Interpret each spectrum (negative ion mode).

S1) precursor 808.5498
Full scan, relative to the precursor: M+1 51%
808.5518 100 C45H79NO9P- (precursor)
724.5038 8
723.4987 18
722.4866 2
721.4801 3
720.4702 2
523.3267 2
522.3212 5 C25H49NO8P-
504.3137 2
439.2258 2
437.2691 6
419.2576 12
304.2367 18
303.2333 60 C20H31O2-
301.2153 2
284.2679 13
283.2642 80 C18H35O2-
279.2334 2 C18H31O2-
259.2436 7 C19H31-
255.2327 7 C16H31O2-
152.9958 9
78.9590 3
-> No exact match. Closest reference: PE 38:4 ([M-H]- 766.5392), shifted by +42.0106 (+C2H2O). So [M-H]- of C45H80NO9P. The link is tentative. It comes off at 568 s. Collision energy 15.

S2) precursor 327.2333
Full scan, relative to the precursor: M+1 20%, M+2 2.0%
327.2328 100 C22H31O2- (precursor)
309.2224 2
296.1060 2
290.8777 2
285.2468 3
284.2478 15
283.2430 63 C21H31- (CO2 lost)
256.2189 2
255.2159 4
249.1919 2
249.1849 2
229.1966 16 C17H25- (C5H6O2 lost)
227.1798 1
227.1436 2
191.1819 2
181.1243 2
177.1664 2
175.1498 3 C13H19-
161.1347 2
149.1347 2
135.1174 2
91.0561 2
-> [M-H]- of FA 22:6, C22H32O2. It comes off at 562 s. Collision energy 15.

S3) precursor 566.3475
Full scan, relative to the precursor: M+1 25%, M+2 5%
566.3461 2 C27H53NO9P- (precursor)
507.3279 15
506.3260 42 C25H49NO7P- (C2H4O2 lost)
327.2335 5
283.2442 5 C21H31-
282.2517 20
281.2484 100 C18H33O2-
255.2318 4
224.0700 4 C7H15NO5P-
152.9961 7 C3H6O5P-
-> lysophosphatidylcholine; LPC 18:1; C26H52NO7P; [M+HCOO]-. It comes off at 528 s. Collision energy 15.

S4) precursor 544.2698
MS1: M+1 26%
544.2702 13 C26H43NO9P- (precursor)
458.2372 3
457.2386 29
279.2339 4 C18H31O2-
171.0043 3
154.0011 3
152.9958 100 C3H6O5P-
150.9803 2
78.9587 10 O3P-
-> [M-H]- of LPS 20:4, C26H44NO9P. It comes off at 509 s. Collision energy 15.

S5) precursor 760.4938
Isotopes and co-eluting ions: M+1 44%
760.4938 100 C43H71NO8P- (precursor)
628.9169 3
623.0635 4
588.3937 3
451.2835 3 C22H44O7P-
451.2640 4
329.2421 2
328.2378 13
327.2338 58 C22H31O2-
309.2175 3
304.2357 3
303.2339 15 C20H31O2-
301.2176 4 C20H29O2-
284.2473 11
283.2444 26 C21H31-
278.2203 5
277.2134 3
254.2211 10
253.2189 47
196.0381 5 C5H11NO5P-
175.1448 4
149.1405 3
-> phosphatidylethanolamine; PE 16:1_22:6; C43H72NO8P; [M-H]-. Chain lengths come from the fragments; sn-positions and double-bond positions are open. It comes off at 640 s. Collision energy 15.

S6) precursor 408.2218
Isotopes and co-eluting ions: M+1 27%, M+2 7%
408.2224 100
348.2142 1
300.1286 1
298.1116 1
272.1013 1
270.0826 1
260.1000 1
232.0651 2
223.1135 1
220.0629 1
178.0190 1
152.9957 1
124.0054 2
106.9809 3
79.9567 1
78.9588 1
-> Unassigned. It comes off at 535 s. Collision energy 15.

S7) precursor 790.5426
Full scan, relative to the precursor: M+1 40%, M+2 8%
790.5406 100 C45H77NO8P- (precursor)
681.2198 8
669.2773 4
593.6311 4
480.3157 5
329.2538 7
329.2428 7
328.2447 3
328.2386 6
327.2331 45 C22H31O2-
305.2487 6 C20H33O2-
303.2338 10 C20H31O2-
301.2161 12
284.2462 6
283.2650 5 C18H35O2-
283.2441 26 C21H31-
256.2353 12
255.2322 37
224.0696 6 C7H15NO5P-
177.1673 5
143.0840 3
119.8821 4
-> Likely formula C45H78NO8P ([M-H]-, ion C45H77NO8P-). Class: Glycerophospholipids. It comes off at 657 s. Collision energy 15.
Candidates for C45H78NO8P [M-H]-, with the chance of each: PE-NMe2(22:6(4Z,7Z,10Z,13Z,16Z,19Z)/16:0), CCC=CCC=CCC=CCC=CCC=CCC=CCCC(=O)OCC(COP(=O)(O)OCCN(C)C)OC(=O)CCCCCCCCCCCCCCC 17% | PE-NMe2(16:0/22:6(4Z,7Z,10Z,13Z,16Z,19Z)), CCC=CCC=CCC=CCC=CCC=CCC=CCCC(=O)OC(COC(=O)CCCCCCCCCCCCCCC)COP(=O)(O)OCCN(C)C 13% | PE-NMe2(20:5(5Z,8Z,11Z,14Z,17Z)/18:1(9Z)), CCC=CCC=CCC=CCC=CCC=CCCCC(=O)OCC(COP(=O)(O)OCCN(C)C)OC(=O)CCCCCCCC=CCCCCCCCC 5% | PE-NMe2(18:1(9Z)/20:5(5Z,8Z,11Z,14Z,17Z)), CCC=CCC=CCC=CCC=CCC=CCCCC(=O)OC(COC(=O)CCCCCCCC=CCCCCCCCC)COP(=O)(O)OCCN(C)C 4% | not listed 61%

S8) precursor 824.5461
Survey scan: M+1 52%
824.5477 21 C45H79NO10P- (precursor)
766.5305 13
765.5282 48
764.5262 100 C43H75NO8P- (C2H4O2 lost)
526.2997 2
480.3179 2
304.2372 3
303.2293 10
302.2215 21
301.2178 62 C20H29O2-
257.2310 12
257.2265 8
256.2372 5
255.2323 43 C16H31O2-
228.0449 2
225.0733 2
168.0424 3
-> Fragments are those of a phosphatidylcholine. Mass fits PC 16:0_20:5, C44H78NO8P, as [M+HCOO]-. It comes off at 645 s. Collision energy 15.

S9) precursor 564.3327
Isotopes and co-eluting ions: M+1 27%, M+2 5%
506.3149 5
505.3144 18
504.3112 65 C25H47NO7P- (C2H4O2 lost)
481.2388 25
327.2341 8
283.2617 3
283.2485 3
280.2372 15
279.2337 100 C18H31O2-
242.0812 2
224.0691 5 C7H15NO5P-
171.0067 2
152.9958 73 C3H6O5P-
78.9588 9 O3P-
-> lysophosphatidylcholine; LPC 18:2; C26H50NO7P; [M+HCOO]-. It comes off at 507 s. Collision energy 15.

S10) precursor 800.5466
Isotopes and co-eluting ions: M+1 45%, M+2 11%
800.5423 30 C43H79NO10P- (precursor)
742.5297 17
741.5292 43
740.5265 100 C41H75NO8P- (C2H4O2 lost)
678.8316 2
606.2356 3
504.3159 3
462.2322 2
280.2346 16
279.2331 83 C18H31O2-
254.2205 4
253.2169 29 C16H29O2-
251.2044 3
224.0671 3
168.0427 2
-> phosphatidylcholine; PC 16:1_18:2; C42H78NO8P; [M+HCOO]-. It comes off at 652 s. Collision energy 15.

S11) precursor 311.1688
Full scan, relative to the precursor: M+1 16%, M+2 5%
311.1689 100 C17H27O3S- (precursor)
197.0272 3
185.0205 3
185.0075 4
184.0186 21
183.0121 83 C8H7O3S-
119.0500 6 C8H7O-
-> Likely formula C17H28O3S ([M-H]-, ion C17H27O3S-). Class: Benzene and substituted derivatives. It comes off at 627 s. Collision energy 15.
Candidates for C17H28O3S [M-H]-, with the chance of each: 4-undecan-3-ylbenzenesulfonic acid, CCCCCCCCC(CC)c1ccc(S(=O)(=O)O)cc1 5% | 4-undecan-6-ylbenzenesulfonic acid, CCCCCC(CCCCC)c1ccc(S(=O)(=O)O)cc1 5% | C11-LAS, CCCCCCC(CCCC)c1ccc(S(=O)(=O)O)cc1 4% | 4-undecan-4-ylbenzenesulfonic acid, CCCCCCCC(CCC)c1ccc(S(=O)(=O)O)cc1 (in silico) 3% | not listed 83%

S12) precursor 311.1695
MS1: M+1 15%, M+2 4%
311.1696 100 C17H27O3S- (precursor)
185.0084 3
184.0159 9
183.0126 95 C8H7O3S-
119.0503 9 C8H7O-
-> Composition C17H27O3S-; not identified further. Class: Benzene and substituted derivatives. It comes off at 586 s. Collision energy 15.

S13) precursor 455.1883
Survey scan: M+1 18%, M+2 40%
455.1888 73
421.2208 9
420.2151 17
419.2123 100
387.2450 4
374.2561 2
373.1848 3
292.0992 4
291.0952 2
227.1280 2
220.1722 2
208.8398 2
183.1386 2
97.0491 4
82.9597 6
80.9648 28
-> No annotation. It comes off at 636 s. Collision energy 15.

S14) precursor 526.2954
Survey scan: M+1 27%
526.2938 19 C27H45NO7P- (precursor)
459.3708 6
371.8286 4
333.2821 3
330.2506 34
329.8465 3
329.2497 100 C22H33O2-
310.1407 4
305.2473 9
304.2419 10
304.2199 6
303.2325 24 C20H31O2-
286.2604 3
285.2603 20
281.2462 3
280.1039 6
265.2139 3
255.2323 11 C16H31O2-
238.0567 4
196.0370 9
152.9961 5 C3H6O5P-
135.0851 4
-> Level 3: LPE 22:5 | C27H46NO7P | [M-H]-. It comes off at 509 s. Collision energy 15.

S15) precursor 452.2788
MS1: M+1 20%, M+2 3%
452.2783 11 C21H43NO7P- (precursor)
256.2364 17
255.2325 100 C16H31O2-
196.0390 4 C5H11NO5P-
140.0109 3
-> Level 3: LPE 16:0 | C21H44NO7P | [M-H]-. It comes off at 514 s. Collision energy 15.

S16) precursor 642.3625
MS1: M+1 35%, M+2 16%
642.3624 58 C29H57NO12P- (precursor)
482.3148 4
481.3132 16
480.3097 58 C23H47NO7P-
285.2711 3
284.2679 23
283.2640 100 C18H35O2-
268.0601 2
214.0486 2
196.0377 9 C5H11NO5P-
152.9953 6 C3H6O5P-
140.0114 2
78.9586 2
-> Likely formula C29H58NO12P ([M-H]-, ion C29H57NO12P-). Class: Glycerophospholipids. It comes off at 543 s. Collision energy 15.
Candidates for C29H58NO12P [M-H]-, with the chance of each: CCCCCCCCCCCCCCCCCC(=O)OCC(O)COP(=O)(O)OCCNCC1(O)OCC(O)C(O)C1O 35% | CCCCCCCCCCCCCCCCCC(=O)OC(CO)COP(=O)(O)OCCNCC1(O)OCC(O)C(O)C1O 15% | CCCCCCCCCCCCCCCCCC(=O)OC(COC1OC(CO)C(O)C(O)C1O)COP(=O)(O)OCCN (in silico) 3% | not listed 47%

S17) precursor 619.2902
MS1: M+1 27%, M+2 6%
619.2902 100 C29H48O12P- (precursor)
333.0601 1
316.0527 1
315.0487 10 C9H16O10P-
305.2395 1
304.2367 8
303.2331 40 C20H31O2-
260.2465 1
259.2437 4 C19H31-
259.0225 1
242.0148 1
241.0119 17 C6H10O8P-
223.0013 6 C6H8O7P-
205.1959 1
171.0057 1
153.9992 1
152.9957 31 C3H6O5P-
96.9691 1
78.9585 4 O3P-
-> LPI 20:4, C29H49O12P, [M-H]-; lysophosphatidylinositol by its class-specific fragments. It comes off at 524 s. Collision energy 15.

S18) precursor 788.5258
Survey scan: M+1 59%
788.5266 100 C45H75NO8P- (precursor)
478.2945 19 C23H45NO7P-
460.2871 5
329.2422 3
328.2361 7
327.2336 59 C22H31O2-
321.9607 2
303.2386 2
284.2491 5
283.2512 7
283.2430 29 C21H31-
282.2502 13
281.2492 42 C18H33O2-
279.2358 3
264.7975 2
258.1622 2
255.2306 3
229.1949 6
217.1988 2
196.0395 2
191.1778 2
153.0900 2
-> PE 18:1_22:6, C45H76NO8P, [M-H]-; phosphatidylethanolamine by its class-specific fragments. Chain lengths come from the fragments; sn-positions and double-bond positions are open. It comes off at 680 s. Collision energy 15.

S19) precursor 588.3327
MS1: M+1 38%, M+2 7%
588.3336 2 C29H51NO9P- (precursor)
530.3196 4
529.3146 32
528.3114 100 C27H47NO7P- (C2H4O2 lost)
503.2201 2
305.2426 3
304.2371 28
303.2333 88 C20H31O2-
280.0213 3
259.2435 8 C19H31-
242.0802 3
224.0697 8 C7H15NO5P-
152.9962 15 C3H6O5P-
-> Level 3: LPC 20:4 | C28H50NO7P | [M+HCOO]-. The chain is known only by its carbons and double bonds. It comes off at 505 s. Collision energy 15.

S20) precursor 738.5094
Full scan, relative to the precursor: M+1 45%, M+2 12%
738.5081 100 C41H73NO8P- (precursor)
453.2812 3
452.2795 9 C21H43NO7P-
434.2710 2
305.2414 2
304.2365 22
303.2332 97 C20H31O2-
259.2433 11 C19H31-
256.2364 5
255.2321 71
205.1945 3
196.0376 3
-> Lipid: PE 16:0_20:4 (C41H74NO8P, [M-H]-). Double-bond positions are not determined. It comes off at 692 s. Collision energy 15.

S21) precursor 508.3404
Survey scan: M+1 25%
508.3412 20 C25H51NO7P- (precursor)
284.2675 17
283.2642 100 C18H35O2-
224.0695 6 C7H15NO5P-
-> Likely formula C25H52NO7P ([M-H]-, ion C25H51NO7P-). Class: Glycerophospholipids. It comes off at 550 s. Collision energy 15.
Candidates for C25H52NO7P [M-H]-, with the chance of each: CCCCCCCCCCCCCCCCCC(=O)OCC(O)COP(=O)(O)OCCN(C)C 47% | not listed 53%

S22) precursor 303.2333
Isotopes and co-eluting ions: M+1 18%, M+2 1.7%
303.2332 100 C20H31O2- (precursor)
301.2179 1
285.2218 2 C20H29O- (H2O lost)
260.2475 2
259.2429 12 C19H31- (CO2 lost)
231.2113 2 C17H27- (C3H4O2 lost)
205.1962 3 C15H25- (C5H6O2 lost)
191.1074 1 C12H15O2-
177.0906 1
-> Level 3: C20H32O2 | [M-H]- | FA 20:4 or isomer. (fatty acid). It comes off at 565 s. Collision energy 15.

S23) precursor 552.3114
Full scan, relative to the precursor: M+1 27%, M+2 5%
552.3112 85 C29H47NO7P- (precursor)
548.6534 2
504.3167 7
504.3065 3
498.1332 4
477.2155 3
329.2480 4
328.2359 19
327.2337 100 C22H31O2-
309.2242 3
284.2471 12
283.2436 55 C21H31-
279.2328 12 C18H31O2-
243.0824 3
242.0800 19 C7H17NO6P-
229.1968 9 C17H25-
225.0729 5
224.0692 46 C7H15NO5P-
203.1792 3
168.0437 8 C4H11NO4P-
152.9971 13
78.9592 5 O3P-
-> Composition C29H47NO7P-; not identified further. Class: Glycerophospholipids. It comes off at 502 s. Collision energy 15.

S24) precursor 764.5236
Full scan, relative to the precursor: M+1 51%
764.5232 100 C43H75NO8P- (precursor)
755.6716 2
479.3052 4
478.2916 4
460.2825 2
329.2466 5
327.2320 3
304.2355 31
303.2322 93
282.2509 9
281.2487 62 C18H33O2-
259.2420 9
257.2282 2
256.2354 4
255.2328 4 C16H31O2-
196.0374 4 C5H11NO5P-
140.0116 3
-> [M-H]- of PE 18:1_20:4, C43H76NO8P (rule-based lipid annotation). Chain lengths come from the fragments; sn-positions and double-bond positions are open. It comes off at 697 s. Collision energy 15.

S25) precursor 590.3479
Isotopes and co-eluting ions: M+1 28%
590.3476 3 C29H53NO9P- (precursor)
532.3270 3
531.3298 11
530.3255 42 C27H49NO7P- (C2H4O2 lost)
306.2528 25
305.2490 100 C20H33O2-
255.2337 2
242.0822 3
152.9959 4
-> LPC 20:3, C28H52NO7P, [M+HCOO]-; lysophosphatidylcholine by its class-specific fragments. It comes off at 513 s. Collision energy 15.

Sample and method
Mass spectrometer: Waters SYNAPT G2-S
